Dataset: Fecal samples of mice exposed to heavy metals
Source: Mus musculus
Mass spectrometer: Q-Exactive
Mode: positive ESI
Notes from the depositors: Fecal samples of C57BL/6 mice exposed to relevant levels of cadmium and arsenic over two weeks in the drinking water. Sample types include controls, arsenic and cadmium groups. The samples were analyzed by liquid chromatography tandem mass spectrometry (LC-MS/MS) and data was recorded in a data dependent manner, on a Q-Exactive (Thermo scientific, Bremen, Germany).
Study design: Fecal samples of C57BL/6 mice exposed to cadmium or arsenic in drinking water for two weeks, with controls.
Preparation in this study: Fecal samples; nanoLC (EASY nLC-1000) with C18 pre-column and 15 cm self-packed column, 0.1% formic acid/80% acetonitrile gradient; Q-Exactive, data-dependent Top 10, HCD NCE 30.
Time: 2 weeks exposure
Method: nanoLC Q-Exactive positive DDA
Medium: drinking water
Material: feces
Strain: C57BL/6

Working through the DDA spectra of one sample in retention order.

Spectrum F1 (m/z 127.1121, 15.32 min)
127.1126, 1448 precursor; 109.1018, 7124 C8H13+ loss of H2O; 109.0653, 3955; 109.0292, 1081; 99.0810, 1520 C6H11O+ loss of C2H4; 87.0448, 906; 85.0656, 4089 C5H9O+ loss of C3H6; 85.0291, 331; 83.0498, 1803 C5H7O+ loss of C3H8; 81.0706, 10000 C6H9+ loss of C2H6O;
81.0343, 1111; 79.0549, 2471 C6H7+ loss of C2H8O; 71.0500, 2396 C4H7O+ loss of C4H8; 69.0708, 1854 C5H9+ loss of C3H6O; 67.0552, 3518 C5H7+ loss of C3H8O; 57.0709, 2214 C4H9+ loss of C4H6O; 57.0344, 2157 C3H5O+ loss of C5H10; 55.0551, 964 C4H7+ loss of C4H8O
Annotation: The ion is C8H15O+. Estimated probability 1.00.

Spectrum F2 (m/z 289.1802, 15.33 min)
289.1816, 742 precursor; 271.1700, 2213 C18H23O2+ loss of H2O; 256.1466, 1140 C17H20O2+•; 217.1229, 10000 C14H17O2+ loss of C4H8O; 205.1229, 2798 C13H17O2+ loss of C5H8O; 199.1122, 1432 C14H15O+ loss of C4H10O2; 189.1280, 1832 C13H17O+ loss of C5H8O2; 189.0918, 1216 C12H13O2+ loss of C6H12O; 175.1125, 677 C12H15O+ loss of C6H10O2; 165.0915, 6230 C10H13O2+ loss of C8H12O;
149.0963, 857 C10H13O+ loss of C8H12O2; 137.0965, 1265 C9H13O+ loss of C9H12O2; 113.0966, 2137 C7H13O+ loss of C11H12O2; 99.0811, 1338 C6H11O+ loss of C12H14O2; 95.0861, 880 C7H11+ loss of C11H14O3; 85.0655, 1293 C5H9O+; 81.0707, 882 C6H9+; 57.0345, 3330 C3H5O+
Annotation: The ion is C18H25O3+. Estimated probability 0.99.

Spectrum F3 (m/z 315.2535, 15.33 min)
279.2325, 10000 C18H31O2+ loss of 2 H2O; 261.2218, 2971 C18H29O+ loss of 3 H2O; 243.2111, 1996 C18H27+ loss of H8O4; 161.1328, 2152 C12H17+ loss of C6H18O4; 147.1172, 2114 C11H15+ loss of C7H20O4; 137.1328, 2037 C10H17+ loss of C8H18O4; 135.1173, 2128 C10H15+ loss of C8H20O4; 133.1018, 1558 C10H13+ loss of C8H22O4; 123.1173, 3105 C9H15+ loss of C9H20O4; 121.1016, 2133 C9H13+ loss of C9H22O4;
113.0967, 1862 C7H13O+; 109.1018, 4958 C8H13+; 107.0861, 1564 C8H11+; 99.0811, 2354 C6H11O+; 95.0862, 7188 C7H11+; 81.0706, 7593 C6H9+; 71.0863, 1519 C5H11+; 67.0551, 3291 C5H7+
Annotation: Ion C18H35O4+, likely [M+H]+ of C18H34O4; structure open. Estimated probability 0.80.
Structure candidates for C18H34O4 [M+H]+, most likely first: 18-hydroxy-(9,10)-epoxy-octadecanoate, O=C(O)CCCCCCCC1OC1CCCCCCCCO, p=10%; none of these, p=90%

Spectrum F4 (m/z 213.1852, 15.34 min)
177.1643, 6875 C13H21+ loss of 2 H2O; 177.1282, 3286; 149.1328, 3748 C11H17+ loss of C2H8O2; 137.1329, 5439 C10H17+ loss of C3H8O2; 135.1171, 10000 C10H15+ loss of C3H10O2; 123.1173, 3806 C9H15+ loss of C4H10O2; 121.1016, 8540; 111.0811, 3669 C7H11O+ loss of C6H14O; 109.1017, 4780 C8H13+ loss of C5H12O2; 107.0861, 6543 C8H11+ loss of C5H14O2;
97.1018, 6704 C7H13+ loss of C6H12O2; 95.0862, 9277 C7H11+ loss of C6H14O2; 93.0706, 5288 C7H9+ loss of C6H16O2; 83.0863, 5400 C6H11+ loss of C7H14O2; 81.0706, 6152 C6H9+ loss of C7H16O2; 69.0708, 6240 C5H9+ loss of C8H16O2; 57.0709, 3496 C4H9+ loss of C9H16O2; 55.0552, 3635 C4H7+ loss of C9H18O2
Annotation: Ion C13H25O2+, likely [M+H]+ of C13H24O2; structure open. Estimated probability 0.88.

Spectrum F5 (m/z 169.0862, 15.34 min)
169.0866, 3059 precursor; 151.1121, 3271; 133.1015, 2742; 123.1172, 5288; 123.0809, 4648 C8H11O+ loss of CH2O2; 111.0446, 2798 C6H7O2+ loss of C3H6O; 109.1018, 4668; 109.0655, 10000 C7H9O+ loss of C2H4O2; 107.0862, 9473 C8H11+ loss of CH2O3; 105.0704, 1086 C8H9+ loss of CH2O2 + H2O;
95.0862, 4414 C7H11+ loss of C2H2O3; 93.0706, 2542 C7H9+ loss of C2H4O3; 85.0294, 1526 C4H5O2+ loss of C5H8O; 81.0707, 7144 C6H9+ loss of C3H4O3; 71.0500, 2051 C4H7O+ loss of C5H6O2; 69.0707, 1527 C5H9+ loss of C4H4O3; 67.0552, 1910 C5H7+ loss of C4H6O3; 57.0709, 1787 C4H9+ loss of C5H4O3
Annotation: Ion C9H13O3+, likely [M+H]+ of C9H12O3; structure open. Estimated probability 0.78.

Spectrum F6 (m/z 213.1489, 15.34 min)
213.1465, 3650; 195.1387, 4819 C12H19O2+ loss of H2O; 177.1645, 8247; 177.1284, 4114 C12H17O+ loss of 2 H2O; 137.1328, 5107 C10H17+ loss of C2H4O3; 135.1171, 10000 C10H15+ loss of C2H6O3; 123.1173, 4324 C9H15+ loss of C3H6O3; 121.1018, 8960 C9H13+ loss of C3H8O3; 111.0812, 3264 C7H11O+ loss of C5H10O2; 109.1018, 5664 C8H13+ loss of C4H8O3;
107.0862, 5405 C8H11+ loss of C4H10O3; 97.1018, 7529 C7H13+ loss of C5H8O3; 95.0862, 9429 C7H11+ loss of C5H10O3; 93.0705, 4338 C7H9+ loss of C5H12O3; 83.0864, 4207 C6H11+ loss of C6H10O3; 81.0708, 6172 C6H9+ loss of C6H12O3; 69.0708, 5498 C5H9+ loss of C7H12O3; 57.0709, 3474 C4H9+ loss of C8H12O3
Annotation: The ion is C12H21O3+. Estimated probability 1.00.

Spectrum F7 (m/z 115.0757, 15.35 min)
115.0759, 1642 precursor; 97.0655, 2998 C6H9O+ loss of H2O; 97.0294, 463; 93.0370, 400; 79.0549, 347; 75.0269, 363; 73.0656, 1790 C4H9O+ loss of C2H2O; 71.0499, 252; 70.0660, 395; 69.0708, 10000 C5H9+ loss of CH2O2;
67.0551, 240; 59.0501, 725 C3H7O+ loss of C3H4O; 57.0344, 395; 55.0552, 1711 C4H7+ loss of C2H4O2
Annotation: The ion is C6H11O2+. Estimated probability 1.00.

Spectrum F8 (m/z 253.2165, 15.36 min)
235.2064, 3711 C16H27O+ loss of H2O; 217.1957, 5776 C16H25+ loss of 2 H2O; 193.1957, 3442 C14H25+ loss of C2H4O2; 179.1436, 8306 C12H19O+ loss of C4H10O; 165.1278, 2954 C11H17O+ loss of C5H12O; 161.1329, 6265; 151.1123, 2771 C10H15O+ loss of C6H14O; 137.1330, 2935 C10H17+ loss of C6H12O2; 123.0811, 2676 C8H11O+ loss of C8H18O; 121.1018, 3098 C9H13+ loss of C7H16O2;
109.1019, 3196 C8H13+ loss of C8H16O2; 97.1019, 3962 C7H13+ loss of C9H16O2; 95.0862, 5034 C7H11+ loss of C9H18O2; 83.0863, 10000 C6H11+ loss of C10H18O2; 81.0707, 4724 C6H9+ loss of C10H20O2; 71.0864, 4924 C5H11+ loss of C11H18O2; 69.0708, 7305 C5H9+ loss of C11H20O2; 57.0709, 5034 C4H9+ loss of C12H20O2
Annotation: The ion is C16H29O2+. Likely class: Fatty Acyls. Estimated probability 1.00.

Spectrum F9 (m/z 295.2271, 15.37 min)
277.2172, 10000 C18H29O2+ loss of H2O; 151.1126, 5171 C10H15O+ loss of C8H16O2; 137.0964, 4976 C9H13O+ loss of C9H18O2; 135.1173, 6665 C10H15+ loss of C8H16O3; 133.1018, 4670 C10H13+ loss of C8H18O3; 123.0808, 7012 C8H11O+ loss of C10H20O2; 121.1016, 6714 C9H13+ loss of C9H18O3; 111.0809, 4641 C7H11O+ loss of C11H20O2; 109.1017, 7666 C8H13+ loss of C10H18O3; 107.0861, 4644 C8H11+ loss of C10H20O3;
99.0811, 5874 C6H11O+ loss of C12H20O2; 97.0655, 5640 C6H9O+ loss of C12H22O2; 95.0863, 7344 C7H11+; 93.0706, 3779 C7H9+; 83.0862, 5425 C6H11+; 81.0706, 6270 C6H9+; 71.0863, 4199 C5H11+; 67.0553, 4504 C5H7+
Annotation: The ion is C18H31O3+. Estimated probability 1.00.

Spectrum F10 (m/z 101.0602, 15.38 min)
101.0603, 3191 precursor; 83.0499, 9341 C5H7O+ loss of H2O; 73.0657, 214; 60.0454, 230; 59.0501, 2988 C3H7O+ loss of C2H2O; 55.0552, 10000 C4H7+ loss of CH2O2
Annotation: The ion is C5H9O2+. Likely class: Lactones. May be an in-source fragment. Estimated probability 1.00.

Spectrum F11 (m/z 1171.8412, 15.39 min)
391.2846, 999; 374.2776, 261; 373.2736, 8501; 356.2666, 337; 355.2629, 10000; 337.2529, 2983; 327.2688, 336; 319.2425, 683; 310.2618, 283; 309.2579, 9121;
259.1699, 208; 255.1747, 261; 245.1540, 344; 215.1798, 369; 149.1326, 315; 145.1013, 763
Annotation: Not annotated.

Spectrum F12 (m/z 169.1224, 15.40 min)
169.1225, 2981 precursor; 151.1119, 3660 C10H15O+ loss of H2O; 133.1016, 2170 C10H13+ loss of 2 H2O; 127.0394, 1344; 123.1174, 5815 C9H15+ loss of CH2O2; 123.0809, 4478 C8H11O+ loss of C2H6O; 111.0447, 3406 C6H7O2+ loss of C4H10; 109.1018, 4370 C8H13+ loss of C2H4O2; 109.0655, 8809 C7H9O+ loss of C3H8O; 107.0860, 10000 C8H11+ loss of C2H6O2;
95.0862, 4976 C7H11+ loss of C3H6O2; 93.0705, 3066 C7H9+ loss of C3H8O2; 85.0291, 1833 C4H5O2+ loss of C6H12; 81.0706, 7607 C6H9+ loss of C4H8O2; 71.0500, 2722 C4H7O+ loss of C6H10O; 69.0708, 1366 C5H9+ loss of C5H8O2; 67.0549, 1493 C5H7+ loss of C5H10O2; 57.0709, 1904 C4H9+ loss of C6H8O2
Annotation: The ion is C10H17O2+. Estimated probability 1.00.

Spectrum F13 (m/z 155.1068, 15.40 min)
155.1069, 2257 precursor; 137.1331, 1547; 137.0962, 2502 C9H13O+ loss of H2O; 119.0859, 1038 C9H11+ loss of 2 H2O; 113.0602, 546 C6H9O2+ loss of C3H6; 111.0807, 640 C7H11O+ loss of C2H4O; 109.1017, 10000 C8H13+ loss of CH2O2; 109.0654, 1843 C7H9O+ loss of C2H6O; 97.0655, 2113 C6H9O+ loss of C3H6O; 95.0862, 9224 C7H11+ loss of C2H4O2;
95.0497, 1700 C6H7O+ loss of C3H8O; 93.0705, 2700 C7H9+ loss of C2H6O2; 81.0706, 6470 C6H9+ loss of C3H6O2; 71.0499, 1265 C4H7O+ loss of C5H8O; 69.0706, 1376 C5H9+ loss of C4H6O2; 67.0552, 5664 C5H7+ loss of C4H8O2; 57.0707, 580 C4H9+ loss of C5H6O2; 57.0343, 1124 C3H5O+ loss of C6H10O
Annotation: The ion is C9H15O2+. Estimated probability 1.00.

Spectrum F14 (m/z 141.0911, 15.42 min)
141.0919, 2032 precursor; 123.1173, 2905; 123.0809, 3965 C8H11O+ loss of H2O; 99.0813, 1646 C6H11O+ loss of C2H2O; 99.0450, 669 C5H7O2+ loss of C3H6; 97.0654, 642 C6H9O+ loss of C2H4O; 95.0862, 10000 C7H11+ loss of CH2O2; 95.0500, 1599 C6H7O+ loss of C2H6O; 85.0291, 680 C4H5O2+ loss of C4H8; 83.0864, 2084 C6H11+ loss of C2H2O2;
83.0500, 514 C5H7O+ loss of C3H6O; 81.0706, 6416 C6H9+ loss of C2H4O2; 79.0551, 479 C6H7+ loss of C2H6O2; 71.0501, 1771 C4H7O+ loss of C4H6O; 67.0551, 2666 C5H7+ loss of C3H6O2; 57.0709, 1523 C4H9+ loss of C4H4O2; 57.0344, 1405 C3H5O+ loss of C5H8O; 55.0553, 1205 C4H7+ loss of C4H6O2
Annotation: The ion is C8H13O2+. Estimated probability 1.00.

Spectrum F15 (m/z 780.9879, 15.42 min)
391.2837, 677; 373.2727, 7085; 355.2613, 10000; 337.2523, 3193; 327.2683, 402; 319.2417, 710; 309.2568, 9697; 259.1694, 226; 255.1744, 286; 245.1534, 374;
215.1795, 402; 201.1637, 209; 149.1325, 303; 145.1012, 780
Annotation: No annotation.

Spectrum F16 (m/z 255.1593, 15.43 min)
237.1859, 909; 197.1178, 2878 C11H17O3+ loss of C3H6O; 191.1801, 875; 177.1279, 2708 C12H17O+ loss of C2H6O3; 159.1172, 4382 C12H15+ loss of C2H8O4; 139.1121, 1873 C9H15O+ loss of C5H8O3; 137.0965, 10000 C9H13O+ loss of C5H10O3; 135.1172, 1608 C10H15+ loss of C4H8O4; 123.0809, 3064 C8H11O+ loss of C6H12O3; 121.1017, 5596 C9H13+ loss of C5H10O4;
119.0858, 1189 C9H11+ loss of C5H12O4; 117.0552, 1122 C5H9O3+ loss of C9H14O; 109.1018, 1334 C8H13+ loss of C6H10O4; 99.0811, 1921 C6H11O+ loss of C8H12O3; 97.0655, 1129 C6H9O+ loss of C8H14O3; 95.0862, 2323 C7H11+ loss of C7H12O4; 81.0707, 756 C6H9+ loss of C8H14O4; 69.0707, 745 C5H9+ loss of C9H14O4
Annotation: The ion is C14H23O4+. Estimated probability 0.97.

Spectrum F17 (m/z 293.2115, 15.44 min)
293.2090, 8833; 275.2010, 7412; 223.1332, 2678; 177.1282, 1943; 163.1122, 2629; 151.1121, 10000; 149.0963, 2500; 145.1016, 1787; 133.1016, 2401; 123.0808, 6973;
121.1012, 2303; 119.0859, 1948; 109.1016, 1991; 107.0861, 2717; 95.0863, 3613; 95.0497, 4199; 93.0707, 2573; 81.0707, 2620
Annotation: Unassigned.

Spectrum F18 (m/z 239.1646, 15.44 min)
221.1547, 2335 C14H21O2+ loss of H2O; 183.1025, 3342 C10H15O3+ loss of C4H8; 175.1489, 1807 C13H19+ loss of CH2O2 + H2O; 163.1117, 1738 C11H15O+ loss of C3H8O2; 161.1333, 1780 C12H17+ loss of C2H6O3; 139.0755, 1775 C8H11O2+ loss of C6H12O; 125.0966, 1869 C8H13O+ loss of C6H10O2; 123.0809, 10000 C8H11O+ loss of C6H12O2; 121.1018, 3320 C9H13+ loss of C5H10O3; 119.0860, 2155 C9H11+ loss of C5H12O3;
113.0604, 3042 C6H9O2+ loss of C8H14O; 109.1017, 5322 C8H13+ loss of C6H10O3; 107.0860, 1871 C8H11+ loss of C6H12O3; 95.0863, 5176 C7H11+ loss of C7H12O3; 81.0707, 3582 C6H9+ loss of C8H14O3; 69.0708, 1901 C5H9+ loss of C9H14O3; 67.0550, 1763 C5H7+ loss of C9H16O3; 57.0708, 2440 C4H9+ loss of C10H14O3
Annotation: The ion is C14H23O3+. Estimated probability 1.00.

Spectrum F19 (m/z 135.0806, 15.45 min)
135.0810, 4429 precursor; 107.0862, 3813 C8H11+ loss of CO; 107.0497, 10000 C7H7O+ loss of C2H4; 105.0454, 1522; 95.0498, 3472 C6H7O+ loss of C3H4; 93.0706, 1534 C7H9+ loss of C2H2O; 91.0547, 901 C7H7+ loss of C2H4O; 89.0604, 1202; 81.0704, 236; 79.0550, 1942 C6H7+ loss of C3H4O;
77.0394, 299; 73.0657, 8911; 73.0293, 1224; 59.0501, 1937 C3H7O+ loss of C6H4; 57.0345, 234; 53.0396, 270
Annotation: The ion is C9H11O+. Estimated probability 1.00.

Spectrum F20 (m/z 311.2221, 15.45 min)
293.2120, 8958 C18H29O3+ loss of H2O; 275.2018, 10000 C18H27O2+ loss of 2 H2O; 146.1051, 4107; 145.1021, 4562 C11H13+ loss of C7H18O4; 135.1170, 3741 C10H15+ loss of C8H16O4; 133.1017, 4365 C10H13+ loss of C8H18O4; 125.0967, 3260 C8H13O+ loss of C10H18O3; 123.0809, 8701 C8H11O+ loss of C10H20O3; 121.1019, 4127 C9H13+ loss of C9H18O4; 119.0860, 4290 C9H11+ loss of C9H20O4;
109.1019, 5810 C8H13+; 107.0861, 3766 C8H11+; 99.0811, 4018 C6H11O+; 97.0654, 3329 C6H9O+; 95.0862, 7464 C7H11+; 93.0706, 3950 C7H9+; 83.0863, 5034 C6H11+; 81.0706, 6497 C6H9+
Annotation: The ion is C18H31O4+. Estimated probability 1.00.

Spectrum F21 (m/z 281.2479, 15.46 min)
245.2274, 2515 C18H29+ loss of 2 H2O; 149.1324, 2313 C11H17+ loss of C7H16O2; 135.1177, 2859 C10H15+ loss of C8H18O2; 133.1016, 2302 C10H13+ loss of C8H20O2; 123.1175, 2737 C9H15+ loss of C9H18O2; 121.1018, 2822 C9H13+ loss of C9H20O2; 109.1018, 6343 C8H13+ loss of C10H20O2; 107.0861, 2351 C8H11+ loss of C10H22O2; 99.0448, 2683 C5H7O2+ loss of C13H26; 97.1018, 2703 C7H13+ loss of C11H20O2;
95.0862, 10000 C7H11+ loss of C11H22O2; 93.0707, 2366 C7H9+ loss of C11H24O2; 83.0864, 3557 C6H11+ loss of C12H22O2; 81.0707, 6206 C6H9+; 71.0864, 2375 C5H11+; 69.0708, 3501 C5H9+; 67.0551, 2361 C5H7+; 57.0709, 3606 C4H9+
Annotation: The ion is C18H33O2+. Estimated probability 1.00.

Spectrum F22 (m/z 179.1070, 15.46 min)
179.1071, 10000 precursor; 161.1333, 2037; 161.0964, 4539 C11H13O+ loss of H2O; 137.0968, 1598 C9H13O+ loss of C2H2O; 137.0608, 1663 C8H9O2+ loss of C3H6; 133.1019, 1686 C10H13+ loss of CH2O2; 123.0446, 608 C7H7O2+ loss of C4H8; 121.1021, 1653 C9H13+ loss of C2H2O2; 121.0654, 1412 C8H9O+ loss of C3H6O; 119.0861, 4077 C9H11+ loss of C2H4O2;
109.1023, 794 C8H13+ loss of C3H2O2; 105.0708, 674 C8H9+ loss of C3H6O2; 105.0343, 602 C7H5O+ loss of C4H10O; 95.0865, 1797 C7H11+ loss of C4H4O2; 81.0709, 861 C6H9+ loss of C5H6O2; 59.0501, 4832 C3H7O+ loss of C8H8O; 57.0710, 1842 C4H9+ loss of C7H6O2; 57.0344, 640 C3H5O+ loss of C8H10O
Annotation: The ion is C11H15O2+. Estimated probability 1.00.

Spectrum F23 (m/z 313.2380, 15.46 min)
277.2167, 7739 C18H29O2+ loss of 2 H2O; 149.1326, 6069 C11H17+ loss of C7H16O4; 147.1171, 6382 C11H15+ loss of C7H18O4; 135.1172, 5132 C10H15+ loss of C8H18O4; 133.1016, 7046 C10H13+ loss of C8H20O4; 123.1175, 7363 C9H15+ loss of C9H18O4; 123.0811, 5396 C8H11O+ loss of C10H22O3; 121.1019, 9385 C9H13+ loss of C9H20O4; 119.0858, 6245 C9H11+ loss of C9H22O4; 109.1017, 9150 C8H13+;
107.0860, 7100 C8H11+; 99.0812, 4453 C6H11O+; 97.0656, 7231 C6H9O+; 95.0863, 10000 C7H11+; 93.0707, 4500 C7H9+; 81.0707, 9199 C6H9+; 67.0552, 5889 C5H7+; 57.0708, 4626 C4H9+
Annotation: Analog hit: FA 18:3;O | [M+H]+ | delta +18.0106 | +H2O. Ion formula C18H33O4+. Suggests water added: a hydrated form, or a less dehydrated ion of the same compound. Treat the relationship as a lead only.

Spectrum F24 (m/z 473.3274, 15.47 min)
245.1539, 5308; 217.1592, 7080 C15H21O+; 203.1437, 7612 C14H19O+; 201.1644, 6929 C15H21+; 199.1487, 6113 C15H19+; 191.1436, 8159 C13H19O+; 187.1488, 8105 C14H19+; 185.1330, 6343 C14H17+; 175.1486, 10000 C13H19+; 173.1330, 9263 C13H17+;
171.1174, 5039 C13H15+; 161.1327, 7046 C12H17+; 159.1173, 7310 C12H15+; 149.1328, 5625 C11H17+; 147.1172, 6528 C11H15+; 145.1015, 4841 C11H13+; 119.0860, 6855 C9H11+; 95.0862, 6343 C7H11+
Annotation: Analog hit: a known compound | C=C(C)C1CCC2(C(=O)O)CCC3(C)C(CCC4C5(C)CCC(=O)C(C)(C)C5C(O)CC43C)C12 | [M+H]+ | delta +1.9793 | +O -CH2. Formula C29H44O5, [M+H]+. The scaffold is a hypothesis.

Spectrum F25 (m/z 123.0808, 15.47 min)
123.0810, 10000 precursor; 105.0700, 162; 105.0341, 280; 95.0862, 1920 C7H11+ loss of CO; 95.0498, 1952 C6H7O+ loss of C2H4; 93.0706, 299 C7H9+ loss of CH2O; 88.0237, 125; 81.0707, 5396 C6H9+ loss of C2H2O; 80.0582, 119; 79.0550, 3953 C6H7+ loss of C2H4O;
79.0186, 217 C5H3O+ loss of C3H8; 69.0138, 127; 67.0552, 1750 C5H7+ loss of C3H4O; 57.0708, 197; 55.0552, 270 C4H7+ loss of C4H4O; 53.0395, 137
Annotation: The ion is C8H11O+. Estimated probability 1.00.

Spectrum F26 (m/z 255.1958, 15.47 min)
237.1860, 2147 C15H25O2+ loss of H2O; 197.1181, 2457 C11H17O3+ loss of C4H10; 179.1073, 2138; 177.1282, 2451 C12H17O+ loss of C3H10O2; 159.1171, 4723 C12H15+ loss of C3H12O3; 139.1121, 2678 C9H15O+ loss of C6H12O2; 137.0964, 10000 C9H13O+ loss of C6H14O2; 135.1173, 2849 C10H15+ loss of C5H12O3; 123.0810, 4020 C8H11O+ loss of C7H16O2; 121.1017, 6356 C9H13+ loss of C6H14O3;
109.1018, 2972 C8H13+ loss of C7H14O3; 99.0810, 2268 C6H11O+ loss of C9H16O2; 97.0654, 2547 C6H9O+ loss of C9H18O2; 95.0862, 3587 C7H11+ loss of C8H16O3; 83.0863, 1865 C6H11+ loss of C9H16O3; 81.0708, 2114 C6H9+ loss of C9H18O3; 69.0708, 1881 C5H9+ loss of C10H18O3; 57.0709, 1803 C4H9+ loss of C11H18O3
Annotation: The ion is C15H27O3+. Estimated probability 1.00.

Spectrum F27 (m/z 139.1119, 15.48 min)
139.1120, 9240 precursor; 121.1014, 5961 C9H13+ loss of H2O; 121.0654, 4497; 121.0400, 2151; 121.0288, 4425; 116.9722, 1677; 111.0809, 2624 C7H11O+ loss of C2H4; 97.0656, 5832 C6H9O+ loss of C3H6; 95.0862, 4246 C7H11+ loss of C2H4O; 95.0499, 7844 C6H7O+ loss of C3H8;
93.0706, 10000 C7H9+ loss of C2H6O; 91.0549, 2067 C7H7+ loss of C2H8O; 83.0863, 1746 C6H11+ loss of C3H4O; 83.0499, 4760 C5H7O+ loss of C4H8; 81.0706, 2210 C6H9+ loss of C3H6O; 79.0550, 2657 C6H7+ loss of C3H8O; 69.0708, 4129 C5H9+ loss of C4H6O; 55.0552, 2124 C4H7+ loss of C5H8O
Annotation: The ion is C9H15O+. Estimated probability 1.00.

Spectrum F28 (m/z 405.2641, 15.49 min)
369.2440, 3567 C24H33O3+ loss of 2 H2O; 351.2325, 10000 C24H31O2+ loss of 3 H2O; 341.2473, 1935; 333.2222, 5630 C24H29O+ loss of H8O4; 305.2279, 1085 C23H29+ loss of CH8O5; 175.1119, 1461 C12H15O+; 159.1171, 1097 C12H15+; 147.1170, 1606 C11H15+; 123.0811, 1143 C8H11O+; 121.1016, 1438 C9H13+;
119.0862, 1617 C9H11+; 109.1018, 1477 C8H13+; 109.0653, 1152 C7H9O+; 107.0858, 1443 C8H11+; 105.0704, 1158 C8H9+; 99.0808, 1423 C6H11O+; 95.0863, 1511 C7H11+; 81.0706, 1498 C6H9+
Annotation: Ion C24H37O5+, likely [M+H]+ of C24H36O5; structure open. Estimated probability 0.92.
Structure candidates for C24H36O5 [M+H]+, most likely first: 6,7-diketolithocholic acid, CC(CCC(=O)O)C1CCC2C3C(=O)C(=O)C4CC(O)CCC4(C)C3CCC12C, p=14%; 3alpha,12alpha-Dihydroxy-6-oxo-5beta-chol-7-en-24-oic Acid, CC(CCC(=O)O)C1CCC2C3=CC(=O)C4CC(O)CCC4(C)C3CC(O)C21C, p=10%; 2beta,3beta-Dihydroxy-6-oxo-5alpha-chol-7-en-24-oic acid, CC(CCC(=O)O)C1CCC2C3=CC(=O)C4CC(O)C(O)CC4(C)C3CCC21C, p=9%; 3alpha-Hydroxy-1,7-dioxo-5beta-cholan-24-oic Acid, CC(CCC(=O)O)C1CCC2C3C(=O)CC4CC(O)CC(=O)C4(C)C3CCC12C, p=8%; none of these, p=59%

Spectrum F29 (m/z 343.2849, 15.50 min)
151.1485, 1909 C11H19+ loss of C9H20O4; 149.1327, 2664 C11H17+ loss of C9H22O4; 147.1169, 1721 C11H15+ loss of C9H24O4; 137.1328, 3745 C10H17+; 135.1173, 2299 C10H15+; 123.1172, 7046 C9H15+; 121.1018, 3909 C9H13+; 111.1174, 2435 C8H15+; 111.0809, 5361 C7H11O+; 109.1016, 9180 C8H13+;
107.0863, 3025 C8H11+; 97.1017, 3667 C7H13+; 95.0862, 9922 C7H11+; 87.0270, 1798; 83.0863, 4255 C6H11+; 81.0706, 10000 C6H9+; 69.0707, 4609 C5H9+; 67.0551, 3203 C5H7+
Annotation: Ion C20H39O4+, likely [M+H]+ of C20H38O4; structure open. Estimated probability 0.74.
